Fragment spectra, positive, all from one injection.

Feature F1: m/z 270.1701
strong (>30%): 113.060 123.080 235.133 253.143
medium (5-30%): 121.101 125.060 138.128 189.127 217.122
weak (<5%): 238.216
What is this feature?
The ion is C14H24NO4+. Confidence 1.00. Observed at 6.2 min.
Fragment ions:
  253.143 = C14H21O4+ loss of NH3
  235.133 = C14H19O3+ loss of H2O + NH3
  217.122 = C14H17O2+ loss of 2 H2O + NH3
  189.127 = C13H17O+ loss of CH7NO3
  125.060 = C7H9O2+
  113.060 = C6H9O2+

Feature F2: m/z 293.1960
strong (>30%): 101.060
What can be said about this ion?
Likely formula C14H28O6 ([M+H]+, ion C14H29O6+). Confidence 0.94. Observed at 6.2 min.
Candidates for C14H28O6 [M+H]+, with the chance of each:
  CCC(=O)OCCOCCOCCOCCOC(C)C (in silico) 0.05
  CC(=O)OCC(C)OCC(C)OCC(C)OCC(C)O (in silico) 0.04
  CC(=O)OC(C)COC(C)COC(C)COC(C)CO (in silico) 0.03
  none of these 0.88
Fragment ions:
  101.060 = C5H9O2+

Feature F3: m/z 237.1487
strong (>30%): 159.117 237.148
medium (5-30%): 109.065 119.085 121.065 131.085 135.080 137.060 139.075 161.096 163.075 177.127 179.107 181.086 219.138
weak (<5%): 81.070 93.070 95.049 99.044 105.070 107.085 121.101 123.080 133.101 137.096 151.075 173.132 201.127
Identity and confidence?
The ion is C14H21O3+. Confidence 1.00. Observed at 6.2 min.
Fragment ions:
  237.148 = precursor
  219.138 = C14H19O2+ loss of H2O
  201.127 = C14H17O+ loss of 2 H2O
  181.086 = C10H13O3+ loss of C4H8
  179.107 = C11H15O2+ loss of C3H6O
  177.127 = C12H17O+ loss of C2H4O2
  173.132 = C13H17+ loss of CH2O2 + H2O
  163.075 = C10H11O2+ loss of C4H10O
  161.096 = C11H13O+ loss of C3H8O2
  159.117 = C12H15+ loss of C2H6O3
  151.075 = C9H11O2+ loss of C5H10O
  139.075 = C8H11O2+ loss of C6H10O
  137.096 = C9H13O+
  137.060 = C8H9O2+
  135.080 = C9H11O+
  131.085 = C10H11+
  121.065 = C8H9O+
  119.085 = C9H11+
  109.065 = C7H9O+
  107.085 = C8H11+
  105.070 = C8H9+
  99.044 = C5H7O2+
  95.049 = C6H7O+
  93.070 = C7H9+
  81.070 = C6H9+

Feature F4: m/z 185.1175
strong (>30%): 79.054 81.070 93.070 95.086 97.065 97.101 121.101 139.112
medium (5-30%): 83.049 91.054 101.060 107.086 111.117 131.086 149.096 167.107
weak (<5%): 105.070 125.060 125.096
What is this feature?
The ion is C10H17O3+. Confidence 1.00. Observed at 6.2 min.
Fragment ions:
  167.107 = C10H15O2+ loss of H2O
  149.096 = C10H13O+ loss of 2 H2O
  139.112 = C9H15O+ loss of CH2O2
  131.086 = C10H11+ loss of 3 H2O
  125.096 = C8H13O+ loss of C2H4O2
  125.060 = C7H9O2+ loss of C3H8O
  111.117 = C8H15+ loss of C2H2O3
  107.086 = C8H11+ loss of C2H6O3
  105.070 = C8H9+ loss of C2H8O3
  101.060 = C5H9O2+ loss of C5H8O
  97.101 = C7H13+ loss of C3H4O3
  97.065 = C6H9O+ loss of C4H8O2
  95.086 = C7H11+ loss of C3H6O3
  93.070 = C7H9+ loss of C3H8O3
  91.054 = C7H7+ loss of C3H10O3
  83.049 = C5H7O+
  81.070 = C6H9+
  79.054 = C6H7+

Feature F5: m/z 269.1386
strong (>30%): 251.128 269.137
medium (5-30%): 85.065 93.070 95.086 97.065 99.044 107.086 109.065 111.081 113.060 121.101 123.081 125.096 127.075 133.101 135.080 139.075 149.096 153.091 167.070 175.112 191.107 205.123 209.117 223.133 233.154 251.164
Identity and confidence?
The ion is C14H21O5+. Confidence 0.99. Observed at 6.3 min.
Fragment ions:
  269.137 = precursor
  251.128 = C14H19O4+ loss of H2O
  223.133 = C13H19O3+ loss of CH2O2
  209.117 = C12H17O3+ loss of C2H4O2
  205.123 = C13H17O2+ loss of CH2O2 + H2O
  191.107 = C12H15O2+ loss of C2H6O3
  175.112 = C12H15O+ loss of C2H6O4
  167.070 = C9H11O3+
  153.091 = C9H13O2+
  149.096 = C10H13O+
  139.075 = C8H11O2+
  135.080 = C9H11O+
  127.075 = C7H11O2+
  125.096 = C8H13O+
  113.060 = C6H9O2+
  111.081 = C7H11O+
  109.065 = C7H9O+
  107.086 = C8H11+
  99.044 = C5H7O2+
  97.065 = C6H9O+
  95.086 = C7H11+
  93.070 = C7H9+
  85.065 = C5H9O+

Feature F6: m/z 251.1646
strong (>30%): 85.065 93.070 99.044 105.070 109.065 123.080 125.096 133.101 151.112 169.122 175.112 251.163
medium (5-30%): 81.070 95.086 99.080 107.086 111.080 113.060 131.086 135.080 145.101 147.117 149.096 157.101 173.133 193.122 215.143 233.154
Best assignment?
No annotation. Observed at 6.3 min.

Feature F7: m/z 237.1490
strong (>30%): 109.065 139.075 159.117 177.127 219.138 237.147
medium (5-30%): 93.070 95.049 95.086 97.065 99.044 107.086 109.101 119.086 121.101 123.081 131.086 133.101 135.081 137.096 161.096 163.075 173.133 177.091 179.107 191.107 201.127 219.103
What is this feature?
Unknown. Observed at 6.3 min.

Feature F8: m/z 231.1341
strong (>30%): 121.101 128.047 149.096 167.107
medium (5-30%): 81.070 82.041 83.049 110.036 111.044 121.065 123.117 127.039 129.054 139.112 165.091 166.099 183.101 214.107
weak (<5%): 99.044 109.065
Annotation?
Likely formula C10H15NO4 ([M+NH4]+, ion C10H19N2O4+). Confidence 0.95. Observed at 6.3 min.
Fragment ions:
  214.107 = C10H16NO4+ loss of NH3
  139.112 = C9H15O+ loss of CH4N2O3
  129.054 = C6H9O3+
  127.039 = C6H7O3+
  123.117 = C9H15+
  121.065 = C8H9O+
  111.044 = C6H7O2+
  110.036 = C6H6O2+•
  109.065 = C7H9O+
  99.044 = C5H7O2+
  83.049 = C5H7O+
  81.070 = C6H9+

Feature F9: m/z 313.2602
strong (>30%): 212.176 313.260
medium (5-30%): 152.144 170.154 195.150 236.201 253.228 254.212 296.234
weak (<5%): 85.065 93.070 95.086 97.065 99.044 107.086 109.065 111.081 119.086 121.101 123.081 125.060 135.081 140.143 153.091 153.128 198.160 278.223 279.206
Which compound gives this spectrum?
Likely formula C16H32N4O2 ([M+H]+, ion C16H33N4O2+). Confidence 0.92. Observed at 6.3 min.
Fragment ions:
  313.260 = precursor
  296.234 = C16H30N3O2+ loss of NH3
  278.223 = C16H28N3O+ loss of H2O + NH3
  254.212 = C15H28NO2+ loss of CH5N3
  253.228 = C15H29N2O+ loss of CH4N2O
  236.201 = C15H26NO+ loss of CH7N3O
  212.176 = C11H22N3O+
  198.160 = C10H20N3O+
  195.150 = C11H19N2O+
  170.154 = C10H20NO+
  153.128 = C10H17O+
  153.091 = C9H13O2+
  152.144 = C10H18N+
  140.143 = C9H18N+
  135.081 = C9H11O+
  125.060 = C7H9O2+
  119.086 = C9H11+
  111.081 = C7H11O+
  109.065 = C7H9O+
  107.086 = C8H11+
  99.044 = C5H7O2+
  97.065 = C6H9O+
  95.086 = C7H11+
  93.070 = C7H9+
  85.065 = C5H9O+

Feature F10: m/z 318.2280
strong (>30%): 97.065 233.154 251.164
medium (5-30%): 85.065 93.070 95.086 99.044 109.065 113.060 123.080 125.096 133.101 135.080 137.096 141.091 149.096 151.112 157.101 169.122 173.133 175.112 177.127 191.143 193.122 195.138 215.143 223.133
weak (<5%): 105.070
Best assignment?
Likely formula C16H28O5 ([M+NH4]+, ion C16H32NO5+). Confidence 0.91. Observed at 6.4 min.
Fragment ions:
  251.164 = C15H23O3+ loss of CH9NO2
  233.154 = C15H21O2+ loss of CH11NO3
  223.133 = C13H19O3+ loss of C3H13NO2
  215.143 = C15H19O+
  191.143 = C13H19O+
  173.133 = C13H17+
  169.122 = C10H17O2+
  157.101 = C12H13+
  151.112 = C10H15O+
  149.096 = C10H13O+
  141.091 = C8H13O2+
  137.096 = C9H13O+
  135.080 = C9H11O+
  125.096 = C8H13O+
  113.060 = C6H9O2+
  109.065 = C7H9O+
  105.070 = C8H9+
  99.044 = C5H7O2+
  97.065 = C6H9O+
  95.086 = C7H11+
  93.070 = C7H9+
  85.065 = C5H9O+

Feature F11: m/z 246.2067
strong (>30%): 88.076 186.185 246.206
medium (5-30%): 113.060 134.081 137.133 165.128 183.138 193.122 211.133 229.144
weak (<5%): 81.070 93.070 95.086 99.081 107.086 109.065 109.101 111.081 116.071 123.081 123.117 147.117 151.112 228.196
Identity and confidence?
The ion is C13H28NO3+. Confidence 1.00. Observed at 6.4 min.
Fragment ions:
  246.206 = precursor
  228.196 = C13H26NO2+ loss of H2O
  186.185 = C11H24NO+ loss of C2H4O2
  183.138 = C11H19O2+ loss of C2H9NO
  165.128 = C11H17O+ loss of C2H11NO2
  151.112 = C10H15O+ loss of C3H13NO2
  147.117 = C11H15+ loss of C2H13NO3
  137.133 = C10H17+
  134.081 = C5H12NO3+
  123.117 = C9H15+
  116.071 = C5H10NO2+
  113.060 = C6H9O2+
  111.081 = C7H11O+
  109.101 = C8H13+
  109.065 = C7H9O+
  107.086 = C8H11+
  99.081 = C6H11O+
  95.086 = C7H11+
  93.070 = C7H9+
  88.076 = C4H10NO+
  81.070 = C6H9+

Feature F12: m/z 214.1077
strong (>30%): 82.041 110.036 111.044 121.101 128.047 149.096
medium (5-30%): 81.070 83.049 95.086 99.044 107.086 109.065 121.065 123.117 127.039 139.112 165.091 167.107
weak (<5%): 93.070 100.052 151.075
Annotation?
The ion is C10H16NO4+. Confidence 0.99. Observed at 6.4 min.
Fragment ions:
  151.075 = C9H11O2+ loss of CH5NO2
  139.112 = C9H15O+ loss of CHNO3
  127.039 = C6H7O3+ loss of C4H9NO
  123.117 = C9H15+ loss of CHNO4
  121.065 = C8H9O+ loss of C2H7NO3
  111.044 = C6H7O2+
  110.036 = C6H6O2+•
  109.065 = C7H9O+
  107.086 = C8H11+
  99.044 = C5H7O2+
  95.086 = C7H11+
  93.070 = C7H9+
  83.049 = C5H7O+
  81.070 = C6H9+

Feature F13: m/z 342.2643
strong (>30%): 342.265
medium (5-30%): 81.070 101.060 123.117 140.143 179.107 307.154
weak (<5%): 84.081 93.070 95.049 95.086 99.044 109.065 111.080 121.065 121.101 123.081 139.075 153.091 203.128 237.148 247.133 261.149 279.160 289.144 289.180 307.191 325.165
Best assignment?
The ion is C19H36NO4+. Confidence 0.96. Observed at 6.4 min.
Fragment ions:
  342.265 = precursor
  203.128 = C10H19O4+
  179.107 = C11H15O2+
  153.091 = C9H13O2+
  140.143 = C9H18N+
  139.075 = C8H11O2+
  123.117 = C9H15+
  121.065 = C8H9O+
  111.080 = C7H11O+
  109.065 = C7H9O+
  101.060 = C5H9O2+
  99.044 = C5H7O2+
  95.086 = C7H11+
  95.049 = C6H7O+
  93.070 = C7H9+
  84.081 = C5H10N+
  81.070 = C6H9+

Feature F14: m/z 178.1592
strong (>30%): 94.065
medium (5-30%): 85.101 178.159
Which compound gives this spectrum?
Likely formula C12H19N ([M+H]+, ion C12H20N+). Likely class: Organonitrogen compounds. Confidence 0.98. Observed at 6.4 min.
Fragment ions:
  178.159 = precursor
  94.065 = C6H8N+ loss of C6H12
  85.101 = C6H13+ loss of C6H7N

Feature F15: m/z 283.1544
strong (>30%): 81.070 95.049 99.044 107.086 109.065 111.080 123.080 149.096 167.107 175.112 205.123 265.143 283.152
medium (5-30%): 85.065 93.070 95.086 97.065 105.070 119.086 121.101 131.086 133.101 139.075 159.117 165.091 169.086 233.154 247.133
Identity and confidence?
No annotation. Observed at 6.4 min.

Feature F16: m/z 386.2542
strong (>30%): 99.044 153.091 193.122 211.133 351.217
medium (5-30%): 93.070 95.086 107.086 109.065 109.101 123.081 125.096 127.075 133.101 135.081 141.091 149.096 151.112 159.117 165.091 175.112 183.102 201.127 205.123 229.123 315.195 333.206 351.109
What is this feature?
Likely formula C20H32O6 ([M+NH4]+, ion C20H36NO6+). Confidence 0.95. Observed at 6.4 min.
Fragment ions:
  351.217 = C20H31O5+ loss of H2O + NH3
  333.206 = C20H29O4+ loss of 2 H2O + NH3
  315.195 = C20H27O3+ loss of H9NO3
  211.133 = C12H19O3+
  205.123 = C13H17O2+
  201.127 = C14H17O+
  193.122 = C12H17O2+
  183.102 = C10H15O3+
  175.112 = C12H15O+
  165.091 = C10H13O2+
  159.117 = C12H15+
  153.091 = C9H13O2+
  151.112 = C10H15O+
  149.096 = C10H13O+
  141.091 = C8H13O2+
  135.081 = C9H11O+
  127.075 = C7H11O2+
  125.096 = C8H13O+
  109.101 = C8H13+
  109.065 = C7H9O+
  107.086 = C8H11+
  99.044 = C5H7O2+
  95.086 = C7H11+
  93.070 = C7H9+

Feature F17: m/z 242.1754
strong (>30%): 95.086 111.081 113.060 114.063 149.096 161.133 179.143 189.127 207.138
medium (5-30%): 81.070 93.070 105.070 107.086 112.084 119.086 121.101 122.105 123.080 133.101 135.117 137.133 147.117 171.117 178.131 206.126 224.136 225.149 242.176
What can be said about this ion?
Likely formula C13H20O3 ([M+NH4]+, ion C13H24NO3+). Confidence 0.94. Observed at 6.5 min.
Fragment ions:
  242.176 = precursor
  225.149 = C13H21O3+ loss of NH3
  207.138 = C13H19O2+ loss of H2O + NH3
  189.127 = C13H17O+ loss of 2 H2O + NH3
  179.143 = C12H19O+ loss of CH5NO2
  171.117 = C13H15+ loss of H9NO3
  161.133 = C12H17+ loss of CH7NO3
  149.096 = C10H13O+ loss of C3H11NO2
  147.117 = C11H15+ loss of C2H9NO3
  137.133 = C10H17+
  135.117 = C10H15+
  119.086 = C9H11+
  113.060 = C6H9O2+
  111.081 = C7H11O+
  107.086 = C8H11+
  105.070 = C8H9+
  95.086 = C7H11+
  93.070 = C7H9+
  81.070 = C6H9+

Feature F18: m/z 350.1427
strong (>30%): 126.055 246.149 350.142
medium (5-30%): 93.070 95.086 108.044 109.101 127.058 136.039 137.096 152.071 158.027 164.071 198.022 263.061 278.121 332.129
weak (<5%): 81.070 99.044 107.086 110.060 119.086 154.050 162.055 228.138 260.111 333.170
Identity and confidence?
Tentative composition C18H24NO4S+. Confidence 0.60. Observed at 6.5 min.
Fragment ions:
  350.142 = precursor
  278.121 = C15H20NO2S+ loss of C3H4O2
  260.111 = C15H18NOS+ loss of C3H6O3
  246.149 = C15H20NO2+
  228.138 = C15H18NO+
  198.022 = C8H8NO3S+
  164.071 = C9H10NO2+
  162.055 = C9H8NO2+
  158.027 = C6H8NO2S+
  154.050 = C7H8NO3+
  152.071 = C8H10NO2+
  137.096 = C9H13O+
  136.039 = C7H6NO2+
  126.055 = C6H8NO2+
  119.086 = C9H11+
  110.060 = C6H8NO+
  109.101 = C8H13+
  108.044 = C6H6NO+
  107.086 = C8H11+
  99.044 = C5H7O2+
  95.086 = C7H11+
  93.070 = C7H9+
  81.070 = C6H9+

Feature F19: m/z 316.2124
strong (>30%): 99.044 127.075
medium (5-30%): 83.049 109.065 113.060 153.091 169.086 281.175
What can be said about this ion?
Likely formula C16H26O5 ([M+NH4]+, ion C16H30NO5+). Confidence 0.95. Observed at 6.5 min.
Fragment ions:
  281.175 = C16H25O4+ loss of H2O + NH3
  169.086 = C9H13O3+
  153.091 = C9H13O2+
  127.075 = C7H11O2+
  113.060 = C6H9O2+
  109.065 = C7H9O+
  99.044 = C5H7O2+
  83.049 = C5H7O+

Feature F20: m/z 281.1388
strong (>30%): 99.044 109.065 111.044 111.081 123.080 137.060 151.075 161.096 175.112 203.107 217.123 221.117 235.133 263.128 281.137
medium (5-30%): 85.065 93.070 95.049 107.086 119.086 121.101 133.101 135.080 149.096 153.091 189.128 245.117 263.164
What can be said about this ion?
Likely formula C15H20O5 ([M+H]+, ion C15H21O5+). Confidence 0.73. Observed at 6.5 min.
Candidates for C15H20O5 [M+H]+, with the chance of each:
  Phaseic acid, CC(C=CC1(O)C2(C)COC1(C)CC(=O)C2)=CC(=O)O 0.19
  none of these 0.81
Fragment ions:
  281.137 = precursor
  263.128 = C15H19O4+ loss of H2O
  245.117 = C15H17O3+ loss of 2 H2O
  235.133 = C14H19O3+ loss of CH2O2
  221.117 = C13H17O3+ loss of C2H4O2
  217.123 = C14H17O2+ loss of CH2O2 + H2O
  203.107 = C13H15O2+ loss of C2H6O3
  189.128 = C13H17O+ loss of C2H4O4
  175.112 = C12H15O+
  161.096 = C11H13O+
  153.091 = C9H13O2+
  151.075 = C9H11O2+
  149.096 = C10H13O+
  137.060 = C8H9O2+
  135.080 = C9H11O+
  119.086 = C9H11+
  111.081 = C7H11O+
  111.044 = C6H7O2+
  109.065 = C7H9O+
  107.086 = C8H11+
  99.044 = C5H7O2+
  95.049 = C6H7O+
  93.070 = C7H9+
  85.065 = C5H9O+

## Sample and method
Source given for the study: environmental samples
Instrument: Q Exactive
Preparation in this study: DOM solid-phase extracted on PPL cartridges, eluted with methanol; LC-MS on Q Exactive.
Sample: setting: water depth 2 m; material: seawater dissolved organic matter (PPL extract); extract: PPL solid-phase extraction, methanol
Study: DOM - Patagonia Fjord
Tags: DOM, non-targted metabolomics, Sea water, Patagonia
